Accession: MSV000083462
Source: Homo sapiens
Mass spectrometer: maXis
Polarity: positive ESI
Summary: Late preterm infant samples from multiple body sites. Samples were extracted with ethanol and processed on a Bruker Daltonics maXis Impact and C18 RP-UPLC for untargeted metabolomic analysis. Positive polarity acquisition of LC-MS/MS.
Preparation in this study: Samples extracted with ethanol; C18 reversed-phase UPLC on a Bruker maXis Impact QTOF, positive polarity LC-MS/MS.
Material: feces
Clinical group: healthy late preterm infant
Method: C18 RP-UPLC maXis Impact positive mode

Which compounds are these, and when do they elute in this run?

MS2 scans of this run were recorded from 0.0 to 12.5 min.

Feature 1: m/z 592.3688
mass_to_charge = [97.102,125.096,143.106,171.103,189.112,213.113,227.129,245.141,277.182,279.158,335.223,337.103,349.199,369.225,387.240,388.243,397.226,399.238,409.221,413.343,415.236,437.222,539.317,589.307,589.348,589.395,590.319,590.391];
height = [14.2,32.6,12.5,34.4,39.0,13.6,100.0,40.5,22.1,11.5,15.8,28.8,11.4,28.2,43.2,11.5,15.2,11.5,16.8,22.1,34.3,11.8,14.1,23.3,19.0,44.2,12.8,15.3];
assignment = ["C7H13+","C8H13O+","C8H15O2+","C9H15O3+","C9H17O4+","C11H17O4+","C12H19O4+","","C17H25O3+","C16H23O4+","","","","C20H33O6+","C20H35O7+","","","C21H35O7+","","C28H45O2+","C21H35O8+","","C29H47O9+ loss of 2 H2O + NH3","","","","",""]
Call: The ion is C29H54NO11+. Estimated probability 0.95. tR 5.75 min.

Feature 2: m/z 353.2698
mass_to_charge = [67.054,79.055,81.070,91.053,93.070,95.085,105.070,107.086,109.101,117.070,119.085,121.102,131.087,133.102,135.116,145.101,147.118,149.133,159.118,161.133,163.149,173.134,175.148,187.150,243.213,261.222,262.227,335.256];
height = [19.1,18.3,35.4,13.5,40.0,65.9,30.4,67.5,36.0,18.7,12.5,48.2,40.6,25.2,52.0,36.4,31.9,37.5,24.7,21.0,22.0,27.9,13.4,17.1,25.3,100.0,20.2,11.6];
assignment = ["C5H7+","C6H7+","C6H9+","C7H7+","C7H9+","C7H11+","C8H9+","C8H11+","C8H13+","C9H9+","C9H11+","C9H13+","C10H11+","C10H13+","C10H15+","C11H13+","C11H15+","C11H17+","C12H15+","C12H17+","C12H19+","C13H17+","C13H19+","C14H19+","C18H27+","C18H29O+ loss of C3H8O3","","C21H35O3+ loss of H2O"]
Call: C21H37O4+; most likely C21H36O4 as [M+H]+. No structure assigned. Estimated probability 0.92. tR 6.14 min.

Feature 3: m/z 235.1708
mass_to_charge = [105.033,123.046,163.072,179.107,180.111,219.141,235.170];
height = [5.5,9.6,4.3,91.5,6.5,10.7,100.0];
assignment = ["C7H5O+ benzoyl","","","C11H15O2+ from *c1cc(C=O)cc(C(C)(C)C)c1O","","","C15H23O2+ (precursor)"]
Call: 3,5-Ditert-butyl-4-hydroxybenzaldehyde, CC(C)(C)c1cc(C=O)cc(C(C)(C)C)c1O; C15H22O2, [M+H]+. No standard was run. Estimated probability 0.91. tR 6.55 min.
Candidates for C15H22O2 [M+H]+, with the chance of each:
- 3,5-Ditert-butyl-4-hydroxybenzaldehyde, CC(C)(C)c1cc(C=O)cc(C(C)(C)C)c1O (0.91)
- 3,5-Di-tert-butylsalicylaldehyde, CC(C)(C)c1cc(C=O)c(O)c(C(C)(C)C)c1 (0.05)
- not listed (0.04)

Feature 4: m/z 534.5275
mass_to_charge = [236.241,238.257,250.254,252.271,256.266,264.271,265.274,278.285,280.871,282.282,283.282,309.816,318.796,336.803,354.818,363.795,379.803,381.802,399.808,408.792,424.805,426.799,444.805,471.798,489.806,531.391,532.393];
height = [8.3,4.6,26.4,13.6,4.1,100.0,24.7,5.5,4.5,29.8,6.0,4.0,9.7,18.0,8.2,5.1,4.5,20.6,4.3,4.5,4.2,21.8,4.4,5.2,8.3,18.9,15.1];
assignment = ["","","C17H32N+","C17H34N+","C16H34NO+","C18H34N+","","C19H36N+","","C18H36NO+","","","","","","","","","","","","","","","","",""]
Call: [M+H-H2O]+ of Cer 18:1;O2/17:0, C35H69NO3 (rule-based lipid annotation). Double-bond positions are not determined. tR 11.18 min.

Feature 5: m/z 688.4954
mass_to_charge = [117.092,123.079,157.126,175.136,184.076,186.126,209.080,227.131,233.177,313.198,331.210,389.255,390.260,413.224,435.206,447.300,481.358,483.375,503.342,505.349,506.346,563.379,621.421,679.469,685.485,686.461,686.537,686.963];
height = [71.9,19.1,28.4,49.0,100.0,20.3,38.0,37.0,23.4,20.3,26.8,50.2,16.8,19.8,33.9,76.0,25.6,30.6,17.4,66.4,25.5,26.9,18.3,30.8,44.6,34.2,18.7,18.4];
assignment = ["C6H13O2+","C8H11O+","","","C12H10NO+","","C11H13O4+","","C12H25O4+","","","","","","","","","","","","","","C36H62O6P+ loss of CH9NO2","","","","",""]
Call: The ion is best explained as C37H71NO8P+. tR 9.02 min.

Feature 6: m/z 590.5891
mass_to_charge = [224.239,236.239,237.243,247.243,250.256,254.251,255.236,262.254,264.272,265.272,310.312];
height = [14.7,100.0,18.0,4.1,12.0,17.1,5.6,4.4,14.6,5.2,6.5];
assignment = ["C15H30N+","C16H30N+","","C18H31+","C17H32N+","C16H32NO+","","C18H32N+","C18H34N+","","C20H40NO+"]
Call: The ion is C39H76NO2+. Class: Sphingolipids. Estimated probability 0.99. tR 10.98 min.

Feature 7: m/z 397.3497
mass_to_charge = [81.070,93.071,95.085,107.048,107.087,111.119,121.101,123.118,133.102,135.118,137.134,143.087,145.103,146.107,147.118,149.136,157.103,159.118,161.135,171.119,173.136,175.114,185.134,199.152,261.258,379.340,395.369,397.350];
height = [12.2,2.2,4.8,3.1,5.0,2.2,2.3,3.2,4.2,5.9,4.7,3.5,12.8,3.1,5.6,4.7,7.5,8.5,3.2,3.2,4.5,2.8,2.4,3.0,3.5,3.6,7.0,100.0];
assignment = ["C6H9+","C7H9+","C7H11+","C7H7O+","C8H11+","","C9H13+","C9H15+","C10H13+","C10H15+","C10H17+","C11H11+","C11H13+","","C11H15+","","C12H13+","C12H15+","","","","C12H15O+","C14H17+","","C19H33+","C28H43+ loss of H2O","","C28H45O+ (precursor)"]
Call: The ion is C28H45O+. Class: Steroids and steroid derivatives. Estimated probability 1.00. tR 10.44 min.
Candidates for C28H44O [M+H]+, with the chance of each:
- ergosta-5,7,24(28)-trien-3beta-ol, C=C(CCC(C)C1CCC2C3=CC=C4CC(O)CCC4(C)C3CCC21C)C(C)C (0.21)
- not listed (0.79)

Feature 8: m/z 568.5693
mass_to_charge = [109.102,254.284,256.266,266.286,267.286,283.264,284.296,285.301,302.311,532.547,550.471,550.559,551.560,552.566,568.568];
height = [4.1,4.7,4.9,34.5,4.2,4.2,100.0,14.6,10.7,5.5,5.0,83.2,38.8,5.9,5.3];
assignment = ["","","","C18H36N+","","","C18H38NO+","","","C36H70NO+ loss of 2 H2O","","C36H72NO2+ loss of H2O","","","C36H74NO3+ (precursor)"]
Call: Cer 36:0;O2, C36H73NO3, [M+H]+ (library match). Only the total of carbons and double bonds is known. (ceramide). tR 11.95 min.

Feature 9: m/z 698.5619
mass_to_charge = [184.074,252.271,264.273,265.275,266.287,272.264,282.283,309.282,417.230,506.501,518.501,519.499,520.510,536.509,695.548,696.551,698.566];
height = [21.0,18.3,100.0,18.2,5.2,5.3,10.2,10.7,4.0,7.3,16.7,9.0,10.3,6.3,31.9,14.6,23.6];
assignment = ["","C17H34N+","","","C18H36N+","","","C20H37O2+","","","","","C34H66NO2+","C34H66NO3+","","",""]
Call: HexCer 18:1;O2/16:1, C40H75NO8, [M+H]+; hexosylceramide by its class-specific fragments. Double-bond positions are not determined. tR 9.81 min.

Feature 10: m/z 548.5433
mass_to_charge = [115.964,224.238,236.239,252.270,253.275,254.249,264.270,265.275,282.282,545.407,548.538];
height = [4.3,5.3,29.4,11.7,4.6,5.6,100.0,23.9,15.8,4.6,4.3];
assignment = ["","C15H30N+","C16H30N+","C17H34N+","","C16H32NO+","C18H34N+","","C18H36NO+","","C36H70NO2+ (precursor)"]
Call: Fragments are those of a ceramide. Mass fits Cer 18:1;O2/18:0, C36H71NO3, as [M+H-H2O]+. Double-bond positions are not determined. tR 11.57 min.

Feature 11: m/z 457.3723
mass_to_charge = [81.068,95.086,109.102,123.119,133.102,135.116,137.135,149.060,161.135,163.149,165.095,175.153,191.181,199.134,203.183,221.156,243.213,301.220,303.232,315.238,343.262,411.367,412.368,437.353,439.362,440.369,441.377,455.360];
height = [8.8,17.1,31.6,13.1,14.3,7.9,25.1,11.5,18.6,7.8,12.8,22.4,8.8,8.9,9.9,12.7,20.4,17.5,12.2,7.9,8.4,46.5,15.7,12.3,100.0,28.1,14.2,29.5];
assignment = ["C6H9+","C7H11+","C8H13+","C9H15+","C10H13+","C10H15+","","C9H9O2+","","C12H19+","","","C14H23+","C11H19O3+","","C14H21O2+","C18H27+","C20H29O2+","C20H31O2+","","C23H35O2+","C29H47O+ loss of CH2O2","","","C30H47O2+ loss of H2O","","",""]
Call: The ion is C30H49O3+. Class: Prenol lipids. Estimated probability 0.98. tR 8.99 min.
